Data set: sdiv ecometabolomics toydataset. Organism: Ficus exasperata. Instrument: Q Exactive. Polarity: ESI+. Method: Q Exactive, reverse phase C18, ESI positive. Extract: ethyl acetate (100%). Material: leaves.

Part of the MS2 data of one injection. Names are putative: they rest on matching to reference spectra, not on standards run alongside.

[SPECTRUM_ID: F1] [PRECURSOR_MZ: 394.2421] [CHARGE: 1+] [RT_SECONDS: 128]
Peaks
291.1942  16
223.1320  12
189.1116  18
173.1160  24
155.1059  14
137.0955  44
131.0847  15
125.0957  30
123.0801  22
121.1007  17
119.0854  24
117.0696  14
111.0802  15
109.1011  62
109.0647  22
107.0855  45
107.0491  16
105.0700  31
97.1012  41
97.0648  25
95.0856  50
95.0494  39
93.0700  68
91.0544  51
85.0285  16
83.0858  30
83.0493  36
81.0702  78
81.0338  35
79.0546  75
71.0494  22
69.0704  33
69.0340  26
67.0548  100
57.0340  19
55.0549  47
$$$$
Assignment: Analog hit: a known compound | CC(O)C=CC1C(C)C(OC2OC(CO)C(O)C(O)C2O)C(O)CC1(C)C | [M+NH4]+ | delta -14.0157 | -CH2. Formula C18H32O8, [M+NH4]+. The formula is firmer than the structure.
Peak formulas, by exact mass: 55.0549 C4H7+; 57.0340 C3H5O+; 67.0548 C5H7+; 69.0340 C4H5O+; 69.0704 C5H9+; 71.0494 C4H7O+; 79.0546 C6H7+; 81.0338 C5H5O+; 81.0702 C6H9+; 83.0493 C5H7O+; 83.0858 C6H11+; 85.0285 C4H5O2+; 91.0544 C7H7+; 93.0700 C7H9+; 95.0494 C6H7O+; 95.0856 C7H11+; 97.0648 C6H9O+; 105.0700 C8H9+; 107.0855 C8H11+; 109.0647 C7H9O+; 109.1011 C8H13+; 111.0802 C7H11O+; 117.0696 C9H9+; 119.0854 C9H11+; 121.1007 C9H13+; 123.0801 C8H11O+; 125.0957 C8H13O+; 131.0847 C10H11+; 137.0955 C9H13O+

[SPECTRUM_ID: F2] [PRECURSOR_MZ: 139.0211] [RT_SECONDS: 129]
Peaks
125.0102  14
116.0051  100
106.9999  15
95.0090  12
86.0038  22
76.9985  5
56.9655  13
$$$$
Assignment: Unassigned.

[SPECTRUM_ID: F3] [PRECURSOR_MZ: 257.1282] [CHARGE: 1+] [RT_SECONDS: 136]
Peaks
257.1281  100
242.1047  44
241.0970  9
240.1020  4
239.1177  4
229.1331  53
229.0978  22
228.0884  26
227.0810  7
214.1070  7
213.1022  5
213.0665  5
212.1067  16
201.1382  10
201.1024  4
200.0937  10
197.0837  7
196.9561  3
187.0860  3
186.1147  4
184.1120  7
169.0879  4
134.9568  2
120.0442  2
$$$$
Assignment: Composition C15H17N2O2+; not identified further. Estimated probability 1.00.
Peak formulas, by exact mass: 120.0442 C7H6NO+; 184.1120 C13H14N+ (C2H3NO2 lost); 187.0860 C11H11N2O+ (C4H6O lost); 201.1024 C12H13N2O+ (C3H4O lost); 201.1382 C13H17N2+ (C2O2 lost); 212.1067 C14H14NO+ (CH3NO lost); 213.0665 C12H9N2O2+ (C3H8 lost); 213.1022 C13H13N2O+ (C2H4O lost); 227.0810 C13H11N2O2+ (C2H6 lost); 229.0978 C13H13N2O2+ (C2H4 lost); 229.1331 C14H17N2O+ (CO lost); 239.1177 C15H15N2O+ (H2O lost); 240.1020 C15H14NO2+ (NH3 lost); 241.0970 C14H13N2O2+ (CH4 lost); 257.1281 C15H17N2O2+ (precursor)

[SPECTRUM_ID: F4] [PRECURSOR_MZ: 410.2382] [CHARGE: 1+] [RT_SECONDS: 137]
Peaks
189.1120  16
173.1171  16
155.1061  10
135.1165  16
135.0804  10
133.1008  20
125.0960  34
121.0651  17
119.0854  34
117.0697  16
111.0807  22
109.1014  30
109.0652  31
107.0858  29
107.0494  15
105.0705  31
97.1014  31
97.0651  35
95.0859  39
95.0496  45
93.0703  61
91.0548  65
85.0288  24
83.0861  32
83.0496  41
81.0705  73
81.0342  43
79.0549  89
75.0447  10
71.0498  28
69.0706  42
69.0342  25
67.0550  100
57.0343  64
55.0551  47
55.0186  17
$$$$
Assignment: Ion C18H36NO9+; neutral C18H32O9, RDBE 3; structure open.
Peak formulas, by exact mass: 55.0186 C3H3O+; 55.0551 C4H7+; 57.0343 C3H5O+; 67.0550 C5H7+; 69.0342 C4H5O+; 69.0706 C5H9+; 71.0498 C4H7O+; 75.0447 C3H7O2+; 79.0549 C6H7+; 81.0342 C5H5O+; 81.0705 C6H9+; 83.0496 C5H7O+; 83.0861 C6H11+; 85.0288 C4H5O2+; 91.0548 C7H7+; 93.0703 C7H9+; 95.0496 C6H7O+; 95.0859 C7H11+; 97.0651 C6H9O+; 97.1014 C7H13+; 105.0705 C8H9+; 107.0494 C7H7O+; 107.0858 C8H11+; 109.0652 C7H9O+; 109.1014 C8H13+; 111.0807 C7H11O+; 117.0697 C9H9+; 119.0854 C9H11+; 121.0651 C8H9O+; 125.0960 C8H13O+; 133.1008 C10H13+; 135.0804 C9H11O+; 135.1165 C10H15+; 155.1061 C9H15O2+; 173.1171 C9H17O3+; 189.1120 C9H17O4+

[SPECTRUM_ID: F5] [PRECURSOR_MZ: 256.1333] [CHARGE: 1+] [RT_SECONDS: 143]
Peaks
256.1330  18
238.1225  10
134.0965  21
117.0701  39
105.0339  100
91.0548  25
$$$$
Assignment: Likely formula C16H17NO2 ([M+H]+, ion C16H18NO2+). Likely class: Benzene and substituted derivatives. Estimated probability 1.00.
Peak formulas, by exact mass: 91.0548 C7H7+; 105.0339 C7H5O+; 117.0701 C9H9+; 134.0965 C9H12N+; 238.1225 C16H16NO+ (H2O lost); 256.1330 C16H18NO2+ (precursor)
Possible structures for C16H17NO2 [M+H]+ (probability): N-Benzoyl-L-phenylalaninol, O=C(NC(CO)Cc1ccccc1)c1ccccc1 (0.34); none of these (0.66)

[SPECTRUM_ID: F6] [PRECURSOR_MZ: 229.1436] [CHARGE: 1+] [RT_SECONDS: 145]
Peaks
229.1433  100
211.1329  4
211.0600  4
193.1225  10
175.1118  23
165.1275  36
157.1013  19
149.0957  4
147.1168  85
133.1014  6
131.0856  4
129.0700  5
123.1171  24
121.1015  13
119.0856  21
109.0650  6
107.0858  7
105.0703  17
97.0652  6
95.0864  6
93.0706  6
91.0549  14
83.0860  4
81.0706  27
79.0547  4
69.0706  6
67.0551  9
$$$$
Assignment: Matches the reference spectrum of FA 12:2;O2: C12H20O4, ion [M+H]+.
Peak formulas, by exact mass: 67.0551 C5H7+; 69.0706 C5H9+; 79.0547 C6H7+; 81.0706 C6H9+; 83.0860 C6H11+; 91.0549 C7H7+; 93.0706 C7H9+; 95.0864 C7H11+; 97.0652 C6H9O+; 105.0703 C8H9+; 107.0858 C8H11+; 109.0650 C7H9O+; 119.0856 C9H11+; 121.1015 C9H13+; 123.1171 C9H15+; 129.0700 C10H9+; 133.1014 C10H13+ (C2H8O4 lost); 147.1168 C11H15+ (CH6O4 lost); 157.1013 C12H13+ (H8O4 lost); 165.1275 C11H17O+ (CH2O2 + H2O lost); 175.1118 C12H15O+ (3 H2O lost); 193.1225 C12H17O2+ (2 H2O lost); 229.1433 C12H21O4+ (precursor)

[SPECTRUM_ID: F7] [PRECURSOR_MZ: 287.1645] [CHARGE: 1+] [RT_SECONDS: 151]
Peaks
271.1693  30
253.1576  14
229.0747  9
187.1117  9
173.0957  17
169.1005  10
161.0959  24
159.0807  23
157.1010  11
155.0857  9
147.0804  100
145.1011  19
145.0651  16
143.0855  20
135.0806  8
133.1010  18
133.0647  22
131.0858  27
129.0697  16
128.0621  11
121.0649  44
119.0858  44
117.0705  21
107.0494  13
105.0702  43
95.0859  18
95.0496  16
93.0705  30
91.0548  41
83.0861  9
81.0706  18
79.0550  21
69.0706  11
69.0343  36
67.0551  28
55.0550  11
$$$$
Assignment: Best ion formula, uncertain: C18H23O3+. Estimated probability 0.83.
Peak formulas, by exact mass: 55.0550 C4H7+; 67.0551 C5H7+; 69.0343 C4H5O+; 69.0706 C5H9+; 79.0550 C6H7+; 81.0706 C6H9+; 83.0861 C6H11+; 91.0548 C7H7+; 93.0705 C7H9+; 95.0496 C6H7O+; 95.0859 C7H11+; 105.0702 C8H9+; 107.0494 C7H7O+; 117.0705 C9H9+; 119.0858 C9H11+; 121.0649 C8H9O+; 129.0697 C10H9+; 131.0858 C10H11+; 133.0647 C9H9O+; 133.1010 C10H13+; 135.0806 C9H11O+; 143.0855 C11H11+; 145.0651 C10H9O+; 145.1011 C11H13+; 147.0804 C10H11O+; 155.0857 C12H11+; 157.1010 C12H13+; 159.0807 C11H11O+; 161.0959 C11H13O+; 169.1005 C13H13+; 173.0957 C12H13O+; 187.1117 C13H15O+

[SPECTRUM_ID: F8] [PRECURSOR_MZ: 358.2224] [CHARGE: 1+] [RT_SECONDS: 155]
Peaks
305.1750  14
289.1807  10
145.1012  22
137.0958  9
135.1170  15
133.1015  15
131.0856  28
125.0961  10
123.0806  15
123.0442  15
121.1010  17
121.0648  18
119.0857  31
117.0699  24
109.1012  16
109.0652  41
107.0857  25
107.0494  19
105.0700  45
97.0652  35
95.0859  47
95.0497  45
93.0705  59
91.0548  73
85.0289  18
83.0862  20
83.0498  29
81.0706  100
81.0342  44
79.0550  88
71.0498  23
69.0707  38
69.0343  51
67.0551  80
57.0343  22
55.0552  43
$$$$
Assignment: Best ion formula, uncertain: C18H32NO6+. Estimated probability 0.83.
Peak formulas, by exact mass: 55.0552 C4H7+; 57.0343 C3H5O+; 67.0551 C5H7+; 69.0343 C4H5O+; 69.0707 C5H9+; 71.0498 C4H7O+; 79.0550 C6H7+; 81.0342 C5H5O+; 81.0706 C6H9+; 83.0498 C5H7O+; 83.0862 C6H11+; 85.0289 C4H5O2+; 91.0548 C7H7+; 93.0705 C7H9+; 95.0497 C6H7O+; 95.0859 C7H11+; 97.0652 C6H9O+; 105.0700 C8H9+; 107.0494 C7H7O+; 107.0857 C8H11+; 109.0652 C7H9O+; 109.1012 C8H13+; 117.0699 C9H9+; 119.0857 C9H11+; 121.0648 C8H9O+; 121.1010 C9H13+; 123.0442 C7H7O2+; 123.0806 C8H11O+; 125.0961 C8H13O+; 131.0856 C10H11+; 133.1015 C10H13+; 135.1170 C10H15+; 137.0958 C9H13O+; 145.1012 C11H13+; 305.1750 C18H25O4+ (2 H2O + NH3 lost)

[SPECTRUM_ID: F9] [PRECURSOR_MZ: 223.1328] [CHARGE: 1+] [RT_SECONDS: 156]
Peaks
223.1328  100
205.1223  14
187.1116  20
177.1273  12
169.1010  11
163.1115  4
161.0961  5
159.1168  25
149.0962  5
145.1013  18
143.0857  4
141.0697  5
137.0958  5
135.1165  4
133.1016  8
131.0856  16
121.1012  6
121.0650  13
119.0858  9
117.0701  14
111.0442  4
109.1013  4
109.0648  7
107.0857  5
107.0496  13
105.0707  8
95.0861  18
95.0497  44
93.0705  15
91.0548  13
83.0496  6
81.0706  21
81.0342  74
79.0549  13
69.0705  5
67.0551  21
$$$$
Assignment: Composition C13H19O3+; not identified further. Estimated probability 1.00.
Peak formulas, by exact mass: 67.0551 C5H7+; 69.0705 C5H9+; 79.0549 C6H7+; 81.0342 C5H5O+; 81.0706 C6H9+; 83.0496 C5H7O+; 91.0548 C7H7+; 93.0705 C7H9+; 95.0497 C6H7O+; 95.0861 C7H11+; 105.0707 C8H9+; 107.0496 C7H7O+; 107.0857 C8H11+; 109.0648 C7H9O+; 109.1013 C8H13+; 111.0442 C6H7O2+; 117.0701 C9H9+; 119.0858 C9H11+; 121.0650 C8H9O+; 121.1012 C9H13+; 131.0856 C10H11+ (C3H8O3 lost); 133.1016 C10H13+ (C3H6O3 lost); 135.1165 C10H15+ (C3H4O3 lost); 137.0958 C9H13O+ (C4H6O2 lost); 141.0697 C11H9+ (C2H10O3 lost); 143.0857 C11H11+ (C2H8O3 lost); 145.1013 C11H13+ (C2H6O3 lost); 149.0962 C10H13O+ (C3H6O2 lost); 159.1168 C12H15+ (CH2O2 + H2O lost); 161.0961 C11H13O+ (C2H6O2 lost); 163.1115 C11H15O+ (C2H4O2 lost); 169.1010 C13H13+ (3 H2O lost); 177.1273 C12H17O+ (CH2O2 lost); 187.1116 C13H15O+ (2 H2O lost); 205.1223 C13H17O2+ (H2O lost); 223.1328 C13H19O3+ (precursor)

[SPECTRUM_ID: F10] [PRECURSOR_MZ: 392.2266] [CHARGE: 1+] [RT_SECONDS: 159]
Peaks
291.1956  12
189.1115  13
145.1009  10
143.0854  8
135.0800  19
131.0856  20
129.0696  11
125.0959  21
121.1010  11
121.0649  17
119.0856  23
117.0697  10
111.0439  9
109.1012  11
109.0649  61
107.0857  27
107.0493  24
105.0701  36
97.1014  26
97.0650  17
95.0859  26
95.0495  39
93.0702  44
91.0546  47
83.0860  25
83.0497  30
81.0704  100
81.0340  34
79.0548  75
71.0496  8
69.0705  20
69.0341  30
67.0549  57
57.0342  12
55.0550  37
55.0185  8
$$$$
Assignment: Likely formula C18H30O8 ([M+NH4]+, ion C18H34NO8+). Estimated probability 0.95.
Peak formulas, by exact mass: 55.0185 C3H3O+; 55.0550 C4H7+; 57.0342 C3H5O+; 67.0549 C5H7+; 69.0341 C4H5O+; 69.0705 C5H9+; 71.0496 C4H7O+; 79.0548 C6H7+; 81.0340 C5H5O+; 81.0704 C6H9+; 83.0497 C5H7O+; 83.0860 C6H11+; 91.0546 C7H7+; 93.0702 C7H9+; 95.0495 C6H7O+; 95.0859 C7H11+; 97.0650 C6H9O+; 97.1014 C7H13+; 105.0701 C8H9+; 107.0493 C7H7O+; 107.0857 C8H11+; 109.0649 C7H9O+; 109.1012 C8H13+; 111.0439 C6H7O2+; 117.0697 C9H9+; 119.0856 C9H11+; 121.0649 C8H9O+; 121.1010 C9H13+; 125.0959 C8H13O+; 129.0696 C10H9+; 131.0856 C10H11+; 135.0800 C9H11O+; 143.0854 C11H11+; 145.1009 C11H13+; 189.1115 C9H17O4+

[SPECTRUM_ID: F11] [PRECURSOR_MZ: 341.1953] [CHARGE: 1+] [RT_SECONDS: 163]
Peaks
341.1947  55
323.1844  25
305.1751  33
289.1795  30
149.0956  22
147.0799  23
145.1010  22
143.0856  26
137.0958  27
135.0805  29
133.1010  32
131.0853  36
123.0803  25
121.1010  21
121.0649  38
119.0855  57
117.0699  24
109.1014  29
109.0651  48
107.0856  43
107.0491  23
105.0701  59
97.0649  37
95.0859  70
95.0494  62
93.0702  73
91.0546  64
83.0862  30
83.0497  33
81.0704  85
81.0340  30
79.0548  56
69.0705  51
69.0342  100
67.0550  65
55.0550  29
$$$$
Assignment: Composition C18H29O6+; not identified further. Estimated probability 0.96.
Peak formulas, by exact mass: 55.0550 C4H7+; 67.0550 C5H7+; 69.0342 C4H5O+; 69.0705 C5H9+; 79.0548 C6H7+; 81.0340 C5H5O+; 81.0704 C6H9+; 83.0497 C5H7O+; 83.0862 C6H11+; 91.0546 C7H7+; 93.0702 C7H9+; 95.0494 C6H7O+; 95.0859 C7H11+; 97.0649 C6H9O+; 105.0701 C8H9+; 107.0491 C7H7O+; 107.0856 C8H11+; 109.0651 C7H9O+; 109.1014 C8H13+; 117.0699 C9H9+; 119.0855 C9H11+; 121.0649 C8H9O+; 121.1010 C9H13+; 123.0803 C8H11O+; 131.0853 C10H11+; 133.1010 C10H13+; 135.0805 C9H11O+; 137.0958 C9H13O+; 143.0856 C11H11+; 145.1010 C11H13+; 147.0799 C10H11O+; 149.0956 C10H13O+; 305.1751 C18H25O4+ (2 H2O lost); 323.1844 C18H27O5+ (H2O lost); 341.1947 C18H29O6+ (precursor)

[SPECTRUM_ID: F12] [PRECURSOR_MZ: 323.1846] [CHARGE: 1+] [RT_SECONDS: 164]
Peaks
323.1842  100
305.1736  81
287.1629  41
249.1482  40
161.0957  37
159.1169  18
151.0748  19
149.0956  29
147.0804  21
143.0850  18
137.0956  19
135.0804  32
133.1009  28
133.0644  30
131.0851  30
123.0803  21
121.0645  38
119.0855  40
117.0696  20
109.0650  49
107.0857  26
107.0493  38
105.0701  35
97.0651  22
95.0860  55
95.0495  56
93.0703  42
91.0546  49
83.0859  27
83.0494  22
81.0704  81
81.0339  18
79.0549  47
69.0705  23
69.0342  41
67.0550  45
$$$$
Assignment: Best ion formula, uncertain: C18H27O5+. Estimated probability 0.83.
Peak formulas, by exact mass: 67.0550 C5H7+; 69.0342 C4H5O+; 69.0705 C5H9+; 79.0549 C6H7+; 81.0339 C5H5O+; 81.0704 C6H9+; 83.0494 C5H7O+; 83.0859 C6H11+; 91.0546 C7H7+; 93.0703 C7H9+; 95.0495 C6H7O+; 95.0860 C7H11+; 97.0651 C6H9O+; 105.0701 C8H9+; 107.0493 C7H7O+; 107.0857 C8H11+; 109.0650 C7H9O+; 117.0696 C9H9+; 119.0855 C9H11+; 121.0645 C8H9O+; 123.0803 C8H11O+; 131.0851 C10H11+; 133.0644 C9H9O+; 133.1009 C10H13+; 135.0804 C9H11O+; 137.0956 C9H13O+; 143.0850 C11H11+; 147.0804 C10H11O+; 149.0956 C10H13O+; 151.0748 C9H11O2+; 159.1169 C12H15+; 161.0957 C11H13O+; 249.1482 C15H21O3+ (C3H6O2 lost); 287.1629 C18H23O3+ (2 H2O lost); 305.1736 C18H25O4+ (H2O lost); 323.1842 C18H27O5+ (precursor)

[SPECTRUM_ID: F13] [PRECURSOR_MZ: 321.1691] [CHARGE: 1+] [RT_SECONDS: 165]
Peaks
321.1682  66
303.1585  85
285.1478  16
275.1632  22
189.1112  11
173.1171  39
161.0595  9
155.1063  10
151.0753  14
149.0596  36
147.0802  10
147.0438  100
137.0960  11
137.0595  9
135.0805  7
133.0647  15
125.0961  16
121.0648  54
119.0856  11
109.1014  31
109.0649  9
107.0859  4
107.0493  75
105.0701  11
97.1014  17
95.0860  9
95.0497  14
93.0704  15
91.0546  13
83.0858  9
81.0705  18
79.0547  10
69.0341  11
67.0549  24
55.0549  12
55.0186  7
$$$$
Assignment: Composition C18H25O5+; not identified further. Estimated probability 1.00.
Peak formulas, by exact mass: 55.0186 C3H3O+; 55.0549 C4H7+; 67.0549 C5H7+; 69.0341 C4H5O+; 79.0547 C6H7+; 81.0705 C6H9+; 83.0858 C6H11+; 91.0546 C7H7+; 93.0704 C7H9+; 95.0497 C6H7O+; 95.0860 C7H11+; 97.1014 C7H13+; 105.0701 C8H9+; 107.0493 C7H7O+; 107.0859 C8H11+; 109.0649 C7H9O+; 109.1014 C8H13+; 119.0856 C9H11+; 121.0648 C8H9O+; 125.0961 C8H13O+; 133.0647 C9H9O+; 135.0805 C9H11O+; 137.0595 C8H9O2+; 137.0960 C9H13O+; 147.0438 C9H7O2+; 147.0802 C10H11O+; 149.0596 C9H9O2+; 151.0753 C9H11O2+; 155.1063 C9H15O2+; 161.0595 C10H9O2+; 173.1171 C9H17O3+; 189.1112 C9H17O4+; 275.1632 C17H23O3+ (CH2O2 lost); 285.1478 C18H21O3+ (2 H2O lost); 303.1585 C18H23O4+ (H2O lost); 321.1682 C18H25O5+ (precursor)

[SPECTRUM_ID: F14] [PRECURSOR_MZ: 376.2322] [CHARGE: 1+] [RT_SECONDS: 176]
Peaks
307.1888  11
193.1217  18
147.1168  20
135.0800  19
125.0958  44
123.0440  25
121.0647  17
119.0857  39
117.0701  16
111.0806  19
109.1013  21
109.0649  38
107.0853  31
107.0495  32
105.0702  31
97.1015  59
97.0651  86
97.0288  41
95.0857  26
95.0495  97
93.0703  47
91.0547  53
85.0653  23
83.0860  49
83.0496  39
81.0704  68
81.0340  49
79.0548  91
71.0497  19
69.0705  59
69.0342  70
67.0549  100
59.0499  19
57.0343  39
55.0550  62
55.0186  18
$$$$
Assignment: Likely formula C18H30O7 ([M+NH4]+, ion C18H34NO7+). Estimated probability 0.94.
Peak formulas, by exact mass: 55.0186 C3H3O+; 55.0550 C4H7+; 57.0343 C3H5O+; 59.0499 C3H7O+; 67.0549 C5H7+; 69.0342 C4H5O+; 69.0705 C5H9+; 71.0497 C4H7O+; 79.0548 C6H7+; 81.0340 C5H5O+; 81.0704 C6H9+; 83.0496 C5H7O+; 83.0860 C6H11+; 85.0653 C5H9O+; 91.0547 C7H7+; 93.0703 C7H9+; 95.0495 C6H7O+; 95.0857 C7H11+; 97.0288 C5H5O2+; 97.0651 C6H9O+; 97.1015 C7H13+; 105.0702 C8H9+; 107.0495 C7H7O+; 107.0853 C8H11+; 109.0649 C7H9O+; 109.1013 C8H13+; 111.0806 C7H11O+; 117.0701 C9H9+; 119.0857 C9H11+; 121.0647 C8H9O+; 123.0440 C7H7O2+; 125.0958 C8H13O+; 135.0800 C9H11O+; 147.1168 C11H15+; 193.1217 C12H17O2+

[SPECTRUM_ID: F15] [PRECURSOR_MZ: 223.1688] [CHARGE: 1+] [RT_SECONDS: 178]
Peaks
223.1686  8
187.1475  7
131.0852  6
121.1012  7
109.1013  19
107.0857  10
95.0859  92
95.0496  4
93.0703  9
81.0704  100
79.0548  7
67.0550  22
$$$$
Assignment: Composition C14H23O2+; not identified further. Estimated probability 1.00.
Peak formulas, by exact mass: 67.0550 C5H7+; 79.0548 C6H7+; 81.0704 C6H9+; 93.0703 C7H9+; 95.0496 C6H7O+; 95.0859 C7H11+; 107.0857 C8H11+; 109.1013 C8H13+; 121.1012 C9H13+; 187.1475 C14H19+ (2 H2O lost); 223.1686 C14H23O2+ (precursor)

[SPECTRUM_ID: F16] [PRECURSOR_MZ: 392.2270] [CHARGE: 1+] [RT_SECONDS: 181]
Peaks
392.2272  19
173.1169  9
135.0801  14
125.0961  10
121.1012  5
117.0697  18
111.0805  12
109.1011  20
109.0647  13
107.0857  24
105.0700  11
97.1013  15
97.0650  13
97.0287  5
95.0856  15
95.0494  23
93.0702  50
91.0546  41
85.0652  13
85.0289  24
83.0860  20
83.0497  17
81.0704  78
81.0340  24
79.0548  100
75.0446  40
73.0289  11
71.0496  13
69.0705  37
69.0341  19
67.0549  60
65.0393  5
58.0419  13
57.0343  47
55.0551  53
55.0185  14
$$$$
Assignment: Likely formula C18H30O8 ([M+NH4]+, ion C18H34NO8+). Estimated probability 0.80.
Peak formulas, by exact mass: 55.0185 C3H3O+; 55.0551 C4H7+; 57.0343 C3H5O+; 65.0393 C5H5+; 67.0549 C5H7+; 69.0341 C4H5O+; 69.0705 C5H9+; 71.0496 C4H7O+; 73.0289 C3H5O2+; 75.0446 C3H7O2+; 79.0548 C6H7+; 81.0340 C5H5O+; 81.0704 C6H9+; 83.0497 C5H7O+; 83.0860 C6H11+; 85.0289 C4H5O2+; 85.0652 C5H9O+; 91.0546 C7H7+; 93.0702 C7H9+; 95.0494 C6H7O+; 95.0856 C7H11+; 97.0287 C5H5O2+; 97.0650 C6H9O+; 97.1013 C7H13+; 105.0700 C8H9+; 107.0857 C8H11+; 109.0647 C7H9O+; 109.1011 C8H13+; 111.0805 C7H11O+; 117.0697 C9H9+; 121.1012 C9H13+; 125.0961 C8H13O+; 135.0801 C9H11O+; 173.1169 C9H17O3+; 392.2272 C18H34NO8+ (precursor)

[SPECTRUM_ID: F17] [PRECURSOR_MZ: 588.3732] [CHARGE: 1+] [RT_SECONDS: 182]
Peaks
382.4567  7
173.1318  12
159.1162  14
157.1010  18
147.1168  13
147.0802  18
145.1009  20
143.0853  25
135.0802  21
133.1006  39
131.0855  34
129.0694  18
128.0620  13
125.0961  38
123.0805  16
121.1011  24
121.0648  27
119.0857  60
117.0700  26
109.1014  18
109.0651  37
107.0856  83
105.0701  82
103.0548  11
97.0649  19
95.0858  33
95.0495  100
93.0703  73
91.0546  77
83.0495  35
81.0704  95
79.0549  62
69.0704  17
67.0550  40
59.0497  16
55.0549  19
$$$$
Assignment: Likely formula C30H50O10 ([M+NH4]+, ion C30H54NO10+). Estimated probability 0.94.
Peak formulas, by exact mass: 55.0549 C4H7+; 59.0497 C3H7O+; 67.0550 C5H7+; 69.0704 C5H9+; 79.0549 C6H7+; 81.0704 C6H9+; 83.0495 C5H7O+; 91.0546 C7H7+; 93.0703 C7H9+; 95.0495 C6H7O+; 95.0858 C7H11+; 97.0649 C6H9O+; 103.0548 C8H7+; 105.0701 C8H9+; 107.0856 C8H11+; 109.0651 C7H9O+; 109.1014 C8H13+; 117.0700 C9H9+; 119.0857 C9H11+; 121.0648 C8H9O+; 121.1011 C9H13+; 123.0805 C8H11O+; 125.0961 C8H13O+; 129.0694 C10H9+; 131.0855 C10H11+; 133.1006 C10H13+; 135.0802 C9H11O+; 143.0853 C11H11+; 145.1009 C11H13+; 147.0802 C10H11O+; 147.1168 C11H15+; 157.1010 C12H13+; 159.1162 C12H15+; 173.1318 C13H17+

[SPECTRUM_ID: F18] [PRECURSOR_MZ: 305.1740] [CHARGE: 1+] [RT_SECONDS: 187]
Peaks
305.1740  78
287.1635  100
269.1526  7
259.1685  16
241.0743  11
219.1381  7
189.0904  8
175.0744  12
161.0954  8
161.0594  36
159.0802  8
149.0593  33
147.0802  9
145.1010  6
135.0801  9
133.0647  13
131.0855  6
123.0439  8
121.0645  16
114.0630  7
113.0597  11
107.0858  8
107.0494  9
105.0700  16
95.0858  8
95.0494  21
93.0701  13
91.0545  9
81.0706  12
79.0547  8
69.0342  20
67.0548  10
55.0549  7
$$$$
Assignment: Composition C18H25O4+; not identified further. Estimated probability 0.94.
Peak formulas, by exact mass: 55.0549 C4H7+; 67.0548 C5H7+; 69.0342 C4H5O+; 79.0547 C6H7+; 81.0706 C6H9+; 91.0545 C7H7+; 93.0701 C7H9+; 95.0494 C6H7O+; 95.0858 C7H11+; 105.0700 C8H9+; 107.0494 C7H7O+; 107.0858 C8H11+; 113.0597 C6H9O2+; 121.0645 C8H9O+; 123.0439 C7H7O2+; 131.0855 C10H11+; 133.0647 C9H9O+; 135.0801 C9H11O+; 145.1010 C11H13+; 147.0802 C10H11O+; 149.0593 C9H9O2+; 159.0802 C11H11O+; 161.0594 C10H9O2+; 161.0954 C11H13O+; 175.0744 C11H11O2+; 189.0904 C12H13O2+; 219.1381 C14H19O2+ (C4H6O2 lost); 259.1685 C17H23O2+ (CH2O2 lost); 269.1526 C18H21O2+ (2 H2O lost); 287.1635 C18H23O3+ (H2O lost); 305.1740 C18H25O4+ (precursor)
